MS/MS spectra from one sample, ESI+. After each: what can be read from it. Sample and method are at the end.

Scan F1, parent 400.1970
{163.1119, 30%}(C11H15O+) {181.1224, 100%}(C11H17O2+) {259.1330, 32%}(C16H19O3+) {287.1279, 35%}(C17H19O4+) {302.2845, 55%} {305.1385, 48%}(C17H21O5+)
{319.1541, 54%}(C18H23O5+) {333.1333, 38%}(C18H21O6+) {337.1649, 43%}(C18H25O6+) {347.1488, 59%}(C19H23O6+) {347.1862, 35%} {351.1438, 43%}(C18H23O7+)
{365.1595, 95%}(C19H25O7+) {383.1700, 49%}(C19H27O8+)
-> Likely formula C19H26O8 ([M+NH4]+, ion C19H30NO8+). Estimated probability 0.99. RT = 6.3 min

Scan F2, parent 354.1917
{101.0599, 18%}(C5H9O2+) {231.1381, 20%}(C15H19O2+) {245.1540, 26%}(C16H21O2+) {255.1382, 18%}(C17H19O2+) {259.1330, 21%}(C16H19O3+) {273.1487, 51%}(C17H21O3+)
{277.1438, 24%}(C16H21O4+) {291.1591, 50%}(C17H23O4+) {301.1438, 41%}(C18H21O4+) {319.1177, 20%} {319.1542, 100%}(C18H23O5+) {337.1276, 27%}
{337.1650, 100%}(C18H25O6+) {354.1916, 22%}(C18H28NO6+ (precursor))
-> Likely formula C18H24O6 ([M+NH4]+, ion C18H28NO6+). Estimated probability 0.98. RT = 6.3 min

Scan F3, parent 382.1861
{115.0755, 27%}(C6H11O2+) {273.1487, 25%}(C17H21O3+) {287.1280, 28%}(C17H19O4+) {301.1436, 49%}(C18H21O4+) {301.1800, 26%} {305.1384, 28%}(C17H21O5+)
{319.1542, 55%}(C18H23O5+) {329.1383, 59%}(C19H21O5+) {329.1750, 37%} {333.1335, 23%}(C18H21O6+) {347.1489, 100%}(C19H23O6+) {347.1862, 53%}
{365.1597, 94%}(C19H25O7+) {365.1975, 30%}
-> Likely formula C19H24O7 ([M+NH4]+, ion C19H28NO7+). Estimated probability 0.97. RT = 6.3 min

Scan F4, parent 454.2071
{313.1440, 38%}(C19H21O4+) {327.1595, 38%}(C20H23O4+) {341.1386, 42%}(C20H21O5+) {355.1536, 35%}(C21H23O5+) {359.1488, 41%}(C20H23O6+) {373.1651, 62%}(C21H25O6+)
{387.1441, 38%}(C21H23O7+) {391.1750, 55%}(C21H27O7+) {401.1585, 58%} {401.1978, 53%} {405.1532, 37%} {419.1701, 100%}(C22H27O8+)
{419.2109, 48%} {437.1794, 62%}
-> Likely formula C22H28O9 ([M+NH4]+, ion C22H32NO9+). Estimated probability 0.95. RT = 6.3 min

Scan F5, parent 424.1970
{301.1436, 26%}(C18H21O4+) {311.1276, 25%}(C19H19O4+) {315.1594, 28%}(C19H23O4+) {325.1433, 25%}(C20H21O4+) {329.1384, 31%}(C19H21O5+) {343.1540, 52%}(C20H23O5+)
{343.1915, 28%} {361.1647, 50%}(C20H25O6+) {371.1488, 47%}(C21H23O6+) {371.1866, 33%} {375.1432, 30%}(C20H23O7+) {389.1594, 100%}(C21H25O7+)
{389.1981, 42%} {407.1701, 78%}(C21H27O8+)
-> Likely formula C21H26O8 ([M+NH4]+, ion C21H30NO8+). Estimated probability 0.94. RT = 6.3 min

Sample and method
Source given for the study: Ocean Environmental Samples
Mass spectrometer: Q Exactive
Setting: ocean, CCE P2107 cruise
Method: Q Exactive
Title: 220420 CCEP2107JA EnvMetabOrbi
Tags: Ocean
